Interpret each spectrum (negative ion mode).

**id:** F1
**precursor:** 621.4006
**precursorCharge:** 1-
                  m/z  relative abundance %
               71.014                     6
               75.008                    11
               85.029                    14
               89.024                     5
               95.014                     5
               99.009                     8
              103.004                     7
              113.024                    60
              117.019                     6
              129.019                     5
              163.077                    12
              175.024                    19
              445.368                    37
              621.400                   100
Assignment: The ion is C35H57O9-. RT = 384 s CE 30.
Fragment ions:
71.014 C3H3O2-
75.008 C2H3O3-
85.029 C4H5O2-
89.024 C3H5O3-
95.014 C5H3O2-
99.009 C4H3O3-
103.004 C3H3O4-
113.024 C5H5O3-
117.019 C4H5O4-
129.019 C5H5O4-
163.077 C10H11O2-
175.024 C6H7O6-
445.368 C29H49O3- (C6H8O6 lost)
621.400 C35H57O9- precursor

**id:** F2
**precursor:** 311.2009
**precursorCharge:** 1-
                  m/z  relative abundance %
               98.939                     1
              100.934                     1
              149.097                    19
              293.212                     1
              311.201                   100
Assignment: Likely formula C21H28O2 ([M-H]-, ion C21H27O2-). Class: Benzene and substituted derivatives. RT = 366 s CE 30.
Structure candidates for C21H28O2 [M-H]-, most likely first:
0.10 2-[(3,5-diethyl-2-hydroxyphenyl)methyl]-4,6-diethylphenol, CCc1cc(CC)c(O)c(Cc2cc(CC)cc(CC)c2O)c1
0.07 4-tert-butyl-2-[(5-tert-butyl-2-hydroxyphenyl)methyl]phenol, CC(C)(C)c1ccc(O)c(Cc2cc(C(C)(C)C)ccc2O)c1
0.05 2-tert-butyl-6-[(3-tert-butyl-2-hydroxyphenyl)methyl]phenol, CC(C)(C)c1cccc(Cc2cccc(C(C)(C)C)c2O)c1O
0.04 2-tert-butyl-4-[(3-tert-butyl-4-hydroxyphenyl)methyl]phenol, CC(C)(C)c1cc(Cc2ccc(O)c(C(C)(C)C)c2)ccc1O
0.04 Cc1cc(O)c(C(C)C)cc1Cc1cc(C(C)C)c(O)cc1C
0.70 something else
Fragment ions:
149.097 C10H13O- (C11H14O lost)
311.201 C21H27O2- precursor

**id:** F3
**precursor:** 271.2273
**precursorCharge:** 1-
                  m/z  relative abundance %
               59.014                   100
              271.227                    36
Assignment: The ion is C16H31O3-. Class: Fatty Acyls. RT = 377 s CE 30.
Fragment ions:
59.014 C2H3O2-
271.227 C16H31O3- precursor

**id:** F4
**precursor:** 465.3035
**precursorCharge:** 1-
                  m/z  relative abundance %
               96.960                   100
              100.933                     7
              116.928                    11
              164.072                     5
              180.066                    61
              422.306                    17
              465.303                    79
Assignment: [M-H]- of C27H46O4S: cholesterol sulfate, CC(C)CCCC(C)C1CCC2C3CC=C4CC(OS(=O)(=O)O)CCC4(C)C3CCC12C, or an isomer much like it. Class: Steroids and steroid derivatives. RT = 367 s CE 30.
Structure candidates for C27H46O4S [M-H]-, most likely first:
0.43 cholesterol sulfate, CC(C)CCCC(C)C1CCC2C3CC=C4CC(OS(=O)(=O)O)CCC4(C)C3CCC12C
0.03 CCC(C)CCC(C)C1CCC2C3CC=C4CC(OS(=O)(=O)O)CCC4(C)C3CCC12C (in silico)
0.54 something else
Fragment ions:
96.960 HO4S-
465.303 C27H45O4S- precursor

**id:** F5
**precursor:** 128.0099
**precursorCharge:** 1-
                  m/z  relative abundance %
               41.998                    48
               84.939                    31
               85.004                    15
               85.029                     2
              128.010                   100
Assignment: The ion is C3H2N3O3-. RT = 389 s CE 30.
Fragment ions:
41.998 CNO- (C2H2N2O2 lost)
85.004 C2HN2O2- (HNCO lost)
128.010 C3H2N3O3- precursor

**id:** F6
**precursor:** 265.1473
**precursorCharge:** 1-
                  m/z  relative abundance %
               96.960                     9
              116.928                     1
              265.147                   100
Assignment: [M-H]- of C12H26O4S: Dodecyl sulfate, CCCCCCCCCCCCOS(=O)(=O)O, or an isomer much like it. Class: Organic sulfuric acids and derivatives. RT = 391 s CE 30.
Structure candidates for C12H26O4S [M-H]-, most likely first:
0.91 Dodecyl sulfate, CCCCCCCCCCCCOS(=O)(=O)O
0.09 something else
Fragment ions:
96.960 HO4S- (C12H24 lost)
265.147 C12H25O4S- precursor

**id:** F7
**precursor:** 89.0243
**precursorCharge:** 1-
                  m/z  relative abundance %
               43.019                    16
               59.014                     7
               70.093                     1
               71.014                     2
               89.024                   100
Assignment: The ion is C3H5O3-. RT = 387 s CE 30.
Fragment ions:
43.019 C2H3O- (CH2O2 lost)
59.014 C2H3O2- (CH2O lost)
71.014 C3H3O2- (H2O lost)
89.024 C3H5O3- precursor

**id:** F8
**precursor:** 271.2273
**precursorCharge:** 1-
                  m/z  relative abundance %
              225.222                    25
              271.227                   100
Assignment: The ion is C16H31O3-. Class: Fatty Acyls. RT = 395 s CE 30.
Fragment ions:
225.222 C15H29O- (CH2O2 lost)
271.227 C16H31O3- precursor

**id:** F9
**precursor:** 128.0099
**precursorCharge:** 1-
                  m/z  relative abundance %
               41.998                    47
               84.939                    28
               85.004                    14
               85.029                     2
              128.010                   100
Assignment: The ion is C3H2N3O3-. RT = 381 s CE 30.
Fragment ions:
41.998 CNO- (C2H2N2O2 lost)
85.004 C2HN2O2- (HNCO lost)
128.010 C3H2N3O3- precursor

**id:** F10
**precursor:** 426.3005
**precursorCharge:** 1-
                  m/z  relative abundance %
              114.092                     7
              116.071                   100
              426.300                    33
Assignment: Lipid FA 22:6 amide of valine (C27H41NO3, [M-H]-); chains and positions are not fixed. RT = 384 s CE 30.
Fragment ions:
114.092 C6H12NO-
116.071 C5H10NO2-
426.300 C27H40NO3- precursor

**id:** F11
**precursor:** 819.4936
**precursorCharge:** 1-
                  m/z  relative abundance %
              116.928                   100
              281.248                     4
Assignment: No annotation. RT = 375 s CE 30.

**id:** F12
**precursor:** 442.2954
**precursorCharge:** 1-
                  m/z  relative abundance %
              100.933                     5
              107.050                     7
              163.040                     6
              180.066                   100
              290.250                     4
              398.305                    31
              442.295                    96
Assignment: The ion is C27H40NO4-. Class: Carboxylic acids and derivatives. RT = 368 s CE 30.
Fragment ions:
107.050 C7H7O-
163.040 C9H7O3-
180.066 C9H10NO3-
398.305 C26H40NO2- (CO2 lost)
442.295 C27H40NO4- precursor

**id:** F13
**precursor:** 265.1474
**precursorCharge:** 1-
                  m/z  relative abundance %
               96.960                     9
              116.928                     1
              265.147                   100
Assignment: [M-H]- of C12H26O4S: Dodecyl sulfate, CCCCCCCCCCCCOS(=O)(=O)O, or an isomer much like it. Class: Organic sulfuric acids and derivatives. RT = 382 s CE 30.
Structure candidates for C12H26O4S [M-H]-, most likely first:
0.91 Dodecyl sulfate, CCCCCCCCCCCCOS(=O)(=O)O
0.09 something else
Fragment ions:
96.960 HO4S- (C12H24 lost)
265.147 C12H25O4S- precursor

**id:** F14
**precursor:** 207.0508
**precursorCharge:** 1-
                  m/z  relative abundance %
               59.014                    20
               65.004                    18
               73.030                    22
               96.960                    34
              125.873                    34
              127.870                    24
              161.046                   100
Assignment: The ion is C7H11O7-. RT = 378 s CE 30.
Fragment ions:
59.014 C2H3O2- (C5H8O5 lost)
65.004 C4HO- (C3H10O6 lost)
73.030 C3H5O2- (C4H6O5 lost)
161.046 C6H9O5- (CH2O2 lost)

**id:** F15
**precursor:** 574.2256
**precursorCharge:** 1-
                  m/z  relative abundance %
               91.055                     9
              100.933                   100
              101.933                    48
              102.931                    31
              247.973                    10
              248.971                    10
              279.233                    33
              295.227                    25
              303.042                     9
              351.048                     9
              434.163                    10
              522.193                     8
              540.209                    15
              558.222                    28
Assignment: Not annotated. RT = 391 s CE 30.

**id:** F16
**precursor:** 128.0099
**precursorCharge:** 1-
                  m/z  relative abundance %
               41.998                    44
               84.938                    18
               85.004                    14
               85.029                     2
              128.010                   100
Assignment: The ion is C3H2N3O3-. RT = 368 s CE 30.
Fragment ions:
41.998 CNO- (C2H2N2O2 lost)
85.004 C2HN2O2- (HNCO lost)
128.010 C3H2N3O3- precursor

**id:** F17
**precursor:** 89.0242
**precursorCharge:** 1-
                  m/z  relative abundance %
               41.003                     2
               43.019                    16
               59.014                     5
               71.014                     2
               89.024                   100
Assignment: The ion is C3H5O3-. RT = 366 s CE 30.
Fragment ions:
41.003 C2HO- (CH4O2 lost)
43.019 C2H3O- (CH2O2 lost)
59.014 C2H3O2- (CH2O lost)
71.014 C3H3O2- (H2O lost)
89.024 C3H5O3- precursor

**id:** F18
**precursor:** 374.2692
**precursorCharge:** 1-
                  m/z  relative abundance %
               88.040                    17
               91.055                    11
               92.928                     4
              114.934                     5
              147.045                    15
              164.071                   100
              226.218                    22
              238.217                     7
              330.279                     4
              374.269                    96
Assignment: [M-H]- of C23H37NO3: N-Tetradecanoylphenylalanine, CCCCCCCCCCCCCC(=O)NC(Cc1ccccc1)C(=O)O, or an isomer much like it. Class: Carboxylic acids and derivatives. RT = 386 s CE 30.
Structure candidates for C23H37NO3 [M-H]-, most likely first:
0.47 N-Tetradecanoylphenylalanine, CCCCCCCCCCCCCC(=O)NC(Cc1ccccc1)C(=O)O
0.53 something else
Fragment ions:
88.040 C3H6NO2-
91.055 C7H7-
147.045 C9H7O2-
164.071 C9H10NO2-
226.218 C14H28NO- (C9H8O2 lost)
238.217 C15H28NO- (C8H8O2 lost)
330.279 C22H36NO- (CO2 lost)
374.269 C23H36NO3- precursor

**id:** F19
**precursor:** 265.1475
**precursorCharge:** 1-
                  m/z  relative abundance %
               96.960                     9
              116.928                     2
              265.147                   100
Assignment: [M-H]- of C12H26O4S: Dodecyl sulfate, CCCCCCCCCCCCOS(=O)(=O)O, or an isomer much like it. Class: Organic sulfuric acids and derivatives. RT = 378 s CE 30.
Structure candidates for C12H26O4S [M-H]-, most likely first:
0.91 Dodecyl sulfate, CCCCCCCCCCCCOS(=O)(=O)O
0.09 something else
Fragment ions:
96.960 HO4S- (C12H24 lost)
265.147 C12H25O4S- precursor

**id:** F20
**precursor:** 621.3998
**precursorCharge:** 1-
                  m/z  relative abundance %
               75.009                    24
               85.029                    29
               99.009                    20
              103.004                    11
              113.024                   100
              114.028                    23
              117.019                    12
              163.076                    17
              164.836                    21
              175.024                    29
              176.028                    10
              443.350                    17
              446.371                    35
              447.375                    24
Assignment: Likely formula C35H58O9 ([M-H]-, ion C35H57O9-). RT = 382 s CE 30.
Fragment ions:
75.009 C2H3O3-
85.029 C4H5O2-
99.009 C4H3O3-
103.004 C3H3O4-
113.024 C5H5O3-
117.019 C4H5O4-
163.076 C10H11O2-
175.024 C6H7O6-

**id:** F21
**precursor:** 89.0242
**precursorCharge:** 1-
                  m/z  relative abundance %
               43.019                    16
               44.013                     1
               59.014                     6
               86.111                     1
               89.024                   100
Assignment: The ion is C3H5O3-. RT = 380 s CE 30.
Fragment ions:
43.019 C2H3O- (CH2O2 lost)
59.014 C2H3O2- (CH2O lost)
89.024 C3H5O3- precursor

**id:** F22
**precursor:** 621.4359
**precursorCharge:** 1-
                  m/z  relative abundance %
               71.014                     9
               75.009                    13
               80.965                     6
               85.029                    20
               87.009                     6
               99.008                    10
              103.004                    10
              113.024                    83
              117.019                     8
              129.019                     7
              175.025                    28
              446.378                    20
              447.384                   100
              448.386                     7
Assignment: Likely formula C36H62O8 ([M-H]-, ion C36H61O8-). RT = 390 s CE 30.
Fragment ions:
71.014 C3H3O2-
75.009 C2H3O3-
85.029 C4H5O2-
87.009 C3H3O3-
99.008 C4H3O3-
103.004 C3H3O4-
113.024 C5H5O3-
117.019 C4H5O4-
129.019 C5H5O4-
175.025 C6H7O6-
447.384 C29H51O3- (C7H10O5 lost)

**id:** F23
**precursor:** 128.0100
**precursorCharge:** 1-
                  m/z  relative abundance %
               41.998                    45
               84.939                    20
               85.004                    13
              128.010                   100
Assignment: The ion is C3H2N3O3-. RT = 376 s CE 30.
Fragment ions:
41.998 CNO- (C2H2N2O2 lost)
85.004 C2HN2O2- (HNCO lost)
128.010 C3H2N3O3- precursor

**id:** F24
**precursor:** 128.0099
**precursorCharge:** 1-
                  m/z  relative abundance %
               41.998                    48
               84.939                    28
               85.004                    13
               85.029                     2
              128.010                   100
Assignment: The ion is C3H2N3O3-. RT = 385 s CE 30.
Fragment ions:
41.998 CNO- (C2H2N2O2 lost)
85.004 C2HN2O2- (HNCO lost)
128.010 C3H2N3O3- precursor

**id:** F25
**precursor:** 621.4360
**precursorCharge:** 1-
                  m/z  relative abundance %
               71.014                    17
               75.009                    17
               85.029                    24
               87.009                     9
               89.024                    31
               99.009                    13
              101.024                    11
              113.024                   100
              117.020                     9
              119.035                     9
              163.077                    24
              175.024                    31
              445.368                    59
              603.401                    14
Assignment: Best ion formula, uncertain: C36H61O8-. RT = 386 s CE 30.
Fragment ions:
71.014 C3H3O2-
75.009 C2H3O3-
85.029 C4H5O2-
87.009 C3H3O3-
89.024 C3H5O3-
99.009 C4H3O3-
101.024 C4H5O3-
113.024 C5H5O3-
117.020 C4H5O4-
119.035 C4H7O4-
175.024 C6H7O6-
445.368 C29H49O3- (C7H12O5 lost)

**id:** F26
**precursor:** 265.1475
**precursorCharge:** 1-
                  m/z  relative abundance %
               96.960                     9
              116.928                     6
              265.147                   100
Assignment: [M-H]- of C12H26O4S: Dodecyl sulfate, CCCCCCCCCCCCOS(=O)(=O)O, or an isomer much like it. Class: Organic sulfuric acids and derivatives. RT = 374 s CE 30.
Structure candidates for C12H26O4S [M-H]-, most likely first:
0.91 Dodecyl sulfate, CCCCCCCCCCCCOS(=O)(=O)O
0.09 something else
Fragment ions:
96.960 HO4S- (C12H24 lost)
265.147 C12H25O4S- precursor

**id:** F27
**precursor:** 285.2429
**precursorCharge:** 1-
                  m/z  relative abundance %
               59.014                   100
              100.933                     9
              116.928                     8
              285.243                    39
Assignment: The ion is C17H33O3-. Class: Fatty Acyls. RT = 391 s CE 30.
Fragment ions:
59.014 C2H3O2-
285.243 C17H33O3- precursor

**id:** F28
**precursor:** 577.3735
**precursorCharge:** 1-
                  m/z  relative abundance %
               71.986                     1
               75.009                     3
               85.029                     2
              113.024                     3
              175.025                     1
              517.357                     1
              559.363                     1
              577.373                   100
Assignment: Likely formula C33H54O8 ([M-H]-, ion C33H53O8-). Class: Steroids and steroid derivatives. RT = 368 s CE 30.
Structure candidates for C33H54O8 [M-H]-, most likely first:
0.05 CC(C)CC(=O)CC(C)C1CCC2C3CCC4CC(OC5OC(C(=O)O)C(O)C(O)C5O)CCC4(C)C3CCC12C
0.05 CC(CCCC(C)(C)O)C1CCC2C3CC=C4CC(OC5OC(C(=O)O)C(O)C(O)C5O)CCC4(C)C3CCC12C (in silico)
0.90 something else
Fragment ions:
75.009 C2H3O3-
85.029 C4H5O2-
113.024 C5H5O3-
175.025 C6H7O6-
559.363 C33H51O7- (H2O lost)
577.373 C33H53O8- precursor

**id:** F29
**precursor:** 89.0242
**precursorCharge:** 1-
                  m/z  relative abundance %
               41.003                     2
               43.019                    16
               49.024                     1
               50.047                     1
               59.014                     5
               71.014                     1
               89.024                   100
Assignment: The ion is C3H5O3-. RT = 371 s CE 30.
Fragment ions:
41.003 C2HO- (CH4O2 lost)
43.019 C2H3O- (CH2O2 lost)
59.014 C2H3O2- (CH2O lost)
71.014 C3H3O2- (H2O lost)
89.024 C3H5O3- precursor

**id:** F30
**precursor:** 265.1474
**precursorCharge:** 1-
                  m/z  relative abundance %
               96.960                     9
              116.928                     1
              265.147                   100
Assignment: [M-H]- of C12H26O4S: Dodecyl sulfate, CCCCCCCCCCCCOS(=O)(=O)O, or an isomer much like it. Class: Organic sulfuric acids and derivatives. RT = 387 s CE 30.
Structure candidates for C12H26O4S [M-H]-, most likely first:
0.91 Dodecyl sulfate, CCCCCCCCCCCCOS(=O)(=O)O
0.09 something else
Fragment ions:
96.960 HO4S- (C12H24 lost)
265.147 C12H25O4S- precursor

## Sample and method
Organism: Mus musculus
Instrument: Thermo Orbitrap Exploris 120
Preparation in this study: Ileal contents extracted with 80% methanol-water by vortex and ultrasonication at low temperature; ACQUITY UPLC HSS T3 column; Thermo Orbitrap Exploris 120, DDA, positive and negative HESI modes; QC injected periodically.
Sample: material: ileal contents; strain: C57BL/6J; time: 8 weeks; extract: 80% methanol-water; treatment: saline control (gavage); dose: 0 mg/kg
Dataset: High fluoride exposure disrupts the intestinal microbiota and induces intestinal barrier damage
